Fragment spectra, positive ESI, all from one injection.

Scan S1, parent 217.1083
101.0602:3[C5H9O2+ (C5H8O3 lost)] 111.0447:7[C6H7O2+ (C4H10O3 lost)] 142.0620:2 155.0708:22[C8H11O3+ (C2H6O2 lost)] 173.0815:22[C8H13O4+ (C2H4O lost)] 199.0970:6[C10H15O4+ (H2O lost)] 208.9961:2 217.1075:100[C10H17O5+ precursor]
Call: C10H17O5+ fits the precursor and fragments; [M+H]+ of C10H16O5. Structure not assigned. RT 3.3 min.

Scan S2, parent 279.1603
109.1020:17[C8H13+ (C8H10O4 lost)] 140.0785:10 149.0242:100[C8H5O3+ (C8H18O lost)] 150.1591:12 161.0574:11 203.2045:12 217.1017:11 239.2231:13
Call: C16H23O4+; most likely C16H22O4 as [M+H]+. No structure assigned. Class: Benzene and substituted derivatives. RT 6.1 min.
Ranked candidates for C16H22O4 [M+H]+: Dibutyl phthalate, CCCCOC(=O)c1ccccc1C(=O)OCCCC 30%; Diisobutyl phthalate, CC(C)COC(=O)c1ccccc1C(=O)OCC(C)C 6%; Octyl hydrogen phthalate, CCCCCCCCOC(=O)c1ccccc1C(=O)O 4%; other 60%

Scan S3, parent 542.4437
215.1287:78[C11H19O4+] 283.2644:74[C18H35O2+] 542.4437:100[C31H60NO6+ precursor]
Call: Tentative composition C31H60NO6+. RT 7.7 min.

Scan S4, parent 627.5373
91.0547:25[C7H7+] 93.0703:72[C7H9+] 95.0859:100[C7H11+] 97.0653:12[C6H9O+] 97.1017:38[C7H13+] 105.0704:27[C8H9+] 107.0861:53[C8H11+] 109.1017:56[C8H13+] 111.1173:15[C8H15+] 119.0862:25[C9H11+] 121.1018:69[C9H13+] 123.1174:24[C9H15+] 131.0862:16[C10H11+] 133.1018:18[C10H13+] 135.1176:50[C10H15+] 145.1018:12[C11H13+] 147.1177:11[C11H15+] 149.1333:25[C11H17+] 159.1177:15[C12H15+] 161.1336:13[C12H17+] 173.1328:11[C13H17+] 205.1960:21[C15H25+] 247.2430:12[C18H31+] 265.2540:24[C18H33O+] 271.2434:12[C20H31+] 339.2911:96[C21H39O3+] 393.3006:10[C24H41O4+] 627.5372:66[C41H71O4+ precursor]
Call: C41H71O4+; most likely C41H72O5 as [M+H-H2O]+. No structure assigned. RT 16.8 min.

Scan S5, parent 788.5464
95.0857:9[C7H11+] 97.1015:5[C7H13+] 109.1017:10[C8H13+] 111.1172:4 120.9666:20 146.9828:4 164.0092:31 166.0131:3 184.0742:83[C5H15NO4P+] 263.2373:5[C18H31O+] 265.2538:10[C18H33O+] 324.0405:3 339.2913:6[C21H39O3+] 341.3036:7 352.2819:3 443.3879:3 582.2231:3 583.5125:3 603.5372:100[C39H71O4+ (C3H8NO6P lost)] 605.5161:22[C38H69O5+ (C4H10NO5P lost)] 624.5112:5 625.5101:11[C40H67NO4+•] 645.4880:4[C36H70O7P+ (C6H9NO3 lost)] 646.4907:15 647.4965:51 729.5009:7 735.5037:3 745.4679:10
Call: C42H79NO10P+; most likely C42H78NO10P as [M+H]+. No structure assigned. RT 18.1 min.

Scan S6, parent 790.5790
184.0755:100[C12H10NO+] 480.4241:3 550.4245:12[C29H61NO6P+] 605.6310:68 649.6154:8
Call: [M+H]+ of PC O-38:7, C46H80NO7P (rule-based lipid annotation). RT 19.3 min.

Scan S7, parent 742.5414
93.0703:2 95.0860:10[C7H11+] 97.1017:4[C7H13+] 109.1017:7[C8H13+] 121.1019:5[C9H13+] 123.1174:5[C9H15+] 135.1176:5[C10H15+] 137.1332:3 146.9825:3 149.1332:3 184.0743:84[C5H15NO4P+] 247.2438:2 263.2383:7[C18H31O+] 265.2540:9[C18H33O+] 306.2806:4 308.2966:3 337.2757:4 339.2911:4 601.5222:100[C39H69O4+ (C2H8NO4P lost)]
Call: Ion formula C41H77NO8P+; adduct and structure open. RT 19.7 min.

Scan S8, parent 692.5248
95.0859:12[C7H11+] 97.1019:4[C7H13+] 109.1018:8[C8H13+] 111.1174:2 123.1176:5[C9H15+] 166.0015:3 184.0743:42[C5H15NO4P+] 239.2380:13[C16H31O+] 267.2702:2 282.2817:4 313.2770:5 495.9337:2 538.9283:2 551.5057:100[C35H67O4+ (C2H8NO4P lost)] 674.5463:2 682.6979:2
Call: Ion formula C37H75NO8P+; adduct and structure open. RT 20.9 min.

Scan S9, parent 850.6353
91.0546:9[C7H7+] 93.0702:6[C7H9+] 95.0859:17[C7H11+] 97.1016:10[C7H13+] 105.0702:8[C8H9+] 107.0860:6[C8H11+] 109.1018:8[C8H13+] 117.0702:5[C9H9+] 119.0860:11[C9H11+] 121.1017:6[C9H13+] 123.1173:7[C9H15+] 133.1018:10[C10H13+] 146.9825:7 164.0090:5 184.0742:56[C5H15NO4P+] 203.1803:15[C15H23+] 269.2273:6[C20H29+] 330.2804:10[C22H36NO+] 331.3367:5[C24H43+] 349.3480:18[C24H45O+] 423.3850:71[C27H51O3+] 477.3959:6[C30H53O4+] 666.6068:7[C41H80NO5+ (C8H9O3P lost)] 708.5987:6 709.6158:100[C47H81O4+ (C2H8NO4P lost)] 790.5847:9 791.5902:4 850.6462:15
Call: Ion formula C49H89NO8P+; adduct and structure open. Class: Glycerophospholipids. RT 23.6 min.

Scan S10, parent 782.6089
95.0859:3 294.3168:6[C20H40N+] 363.2908:11[C23H39O3+] 391.3222:100[C25H43O3+] 392.2938:16[C20H43NO4P+]
Call: Ion formula C45H85NO7P+; adduct and structure open. Class: Glycerophospholipids. RT 23.7 min.

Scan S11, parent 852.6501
91.0546:9[C7H7+] 93.0703:5[C7H9+] 95.0859:13[C7H11+] 97.1016:6[C7H13+] 105.0704:7[C8H9+] 107.0861:4 109.1018:7[C8H13+] 117.0705:4 119.0861:10[C9H11+] 120.9667:12 123.1173:4 131.0863:4 133.1019:8[C10H13+] 147.1177:4 164.0091:21 184.0742:9[C5H15NO4P+] 203.1802:16[C15H23+] 269.2279:4[C20H29+] 330.2802:10[C22H36NO+] 361.2748:4 394.4072:3 425.4008:80[C27H53O3+] 479.4120:6[C30H55O4+] 688.6356:13 689.6381:4 710.6165:17 711.6316:100[C47H83O4+ (C2H8NO4P lost)] 808.5930:3
Call: Ion formula C49H91NO8P+; adduct and structure open. Class: Glycerophospholipids. RT 24.5 min.

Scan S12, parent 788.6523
97.1017:3 184.0741:100[C5H15NO4P+] 185.0771:3 339.2915:4[C21H39O3+] 340.2937:5 341.2966:3 393.2979:2 395.3533:7[C25H47O3+] 396.3568:13 397.3596:8 647.6363:7[C43H83O3+ (C2H8NO4P lost)]
Call: Formula only (level 4): ion C45H91NO7P+; adduct uncertain. RT 25.0 min.

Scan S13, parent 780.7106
95.0859:37[C7H11+] 97.1014:13[C7H13+] 109.1016:25[C8H13+] 111.1173:12[C8H15+] 121.1018:10[C9H13+] 123.1175:17[C9H15+] 135.1177:12[C10H15+] 137.1334:9[C10H17+] 183.1755:9[C12H23O+] 211.2065:16[C14H27O+] 225.2226:7[C15H29O+] 237.2227:6[C16H29O+] 239.2385:13[C16H31O+] 251.2389:12[C17H31O+] 265.2544:7[C18H33O+] 481.4273:54[C30H57O4+] 493.4268:8[C31H57O4+] 495.4427:69[C31H59O4+] 507.4429:78[C32H59O4+] 509.4584:59[C32H61O4+] 521.4590:57[C33H61O4+] 523.4717:9 535.4745:100[C34H63O4+] 537.4872:9 549.4902:13[C35H65O4+] 563.5059:65[C36H67O4+] 577.5215:16[C37H69O4+] 591.5419:6
Call: Lipid: TG 45:1 (C48H90O6, [M+NH4]+). RT 27.1 min.

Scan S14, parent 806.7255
95.0859:32[C7H11+] 97.1015:12[C7H13+] 109.1016:31[C8H13+] 111.1172:8[C8H15+] 121.1017:22[C9H13+] 123.1172:14[C9H15+] 135.1176:21[C10H15+] 137.1333:10[C10H17+] 149.1325:8[C11H17+] 211.2059:10[C14H27O+] 219.2119:11[C16H27+] 237.2223:15[C16H29O+] 268.3006:24[C18H38N+] 285.2444:9[C17H33O3+] 313.2756:13[C19H37O3+] 507.4437:36[C32H59O4+] 509.4600:11[C32H61O4+] 521.4595:56[C33H61O4+] 533.4585:40[C34H61O4+] 535.4745:100[C34H63O4+] 547.4747:29[C35H63O4+] 549.4913:30[C35H65O4+] 551.5064:15[C35H67O4+] 561.4906:50[C36H65O4+] 563.5066:19[C36H67O4+] 589.5195:12[C38H69O4+] 787.5898:22 788.5914:35
Call: Ion formula C50H96NO6+; adduct and structure open. Class: Glycerolipids. RT 27.1 min.

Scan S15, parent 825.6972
95.0876:1 109.1035:1 123.1193:1 135.1174:1[C10H15+] 211.2064:1[C14H27O+] 237.2222:1[C16H29O+] 265.2537:1[C18H33O+] 521.4584:11[C33H61O4+] 522.4619:2 543.4407:10[C33H60NaO4+] 544.4441:2 547.4743:4[C35H63O4+] 548.4781:1 549.4899:11[C35H65O4+] 550.4932:3 569.4564:4[C35H62NaO4+] 570.4601:1 571.4720:11[C35H64NaO4+] 572.4752:3 575.5054:6 576.5083:2 577.5209:1 597.4877:6[C37H66NaO4+] 598.4911:1 599.5049:1 603.5361:2 625.5187:2[C39H70NaO4+] 825.6977:100[C51H94NaO6+ precursor]
Call: C51H94NaO6+; most likely C51H94O6 as [M+Na]+. No structure assigned. RT 27.3 min.

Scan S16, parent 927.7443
91.0547:1[C7H7+] 93.0701:1[C7H9+] 95.0859:2[C7H11+] 97.1016:1[C7H13+] 103.0815:5 103.0885:1 109.1015:1[C8H13+] 121.1015:1[C9H13+] 123.1176:1[C9H15+] 131.0864:1[C10H11+] 239.2383:1[C16H31O+] 265.2541:1[C18H33O+] 351.2308:7[C22H32NaO2+] 577.5217:12[C37H69O4+] 599.5038:9[C37H68NaO4+] 621.4900:1 623.5066:6[C41H67O4+] 643.4723:1[C41H64NaO4+] 645.4884:12 649.5224:6[C43H69O4+] 671.5039:12[C43H68NaO4+] 673.5214:1 927.7451:100[C59H100NaO6+ precursor]
Call: Tentative composition C59H100NaO6+. RT 27.6 min.

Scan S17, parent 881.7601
95.0877:1 97.1034:1 97.9739:5 109.1037:1 239.2379:1[C16H31O+] 265.2537:1[C18H33O+] 571.4705:1[C35H64NaO4+] 575.5057:3[C37H67O4+] 577.5215:12[C37H69O4+] 579.5375:1[C37H71O4+] 597.4878:4[C37H66NaO4+] 599.5036:12[C37H68NaO4+] 601.5182:1[C37H70NaO4+] 603.5372:7[C39H71O4+] 605.5533:2[C39H73O4+] 625.5193:8[C39H70NaO4+] 627.5346:2[C39H72NaO4+] 881.7606:100[C55H102NaO6+ precursor]
Call: C55H102NaO6+; most likely C55H102O6 as [M+Na]+. No structure assigned. RT 28.4 min.

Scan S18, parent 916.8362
585.6588:2 586.6683:3 589.6748:10 603.5444:53 617.5539:100[C40H73O4+] 629.6533:3 630.7491:2 631.6310:12 633.5594:5 634.6276:5 881.8699:2 899.8538:35
Call: Ion formula C58H110NO6+; adduct and structure open. RT 28.4 min.

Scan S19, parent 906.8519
523.5897:2 551.6191:6 577.6469:19 579.6639:27 605.6495:100 607.6769:34[C42H87O+] 633.7021:37 661.7635:3 889.9587:11
Call: Ion formula C57H112NO6+; adduct and structure open. RT 29.1 min.

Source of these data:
Species: Homo sapiens
MS platform: LTQ Orbitrap Velos
Preparation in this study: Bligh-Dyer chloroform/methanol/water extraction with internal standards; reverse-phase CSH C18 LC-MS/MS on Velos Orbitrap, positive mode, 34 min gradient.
Strain: HEK293T
Time: 48 h
Treatment: viral protein NSP6 plasmid
Material: cells
Study: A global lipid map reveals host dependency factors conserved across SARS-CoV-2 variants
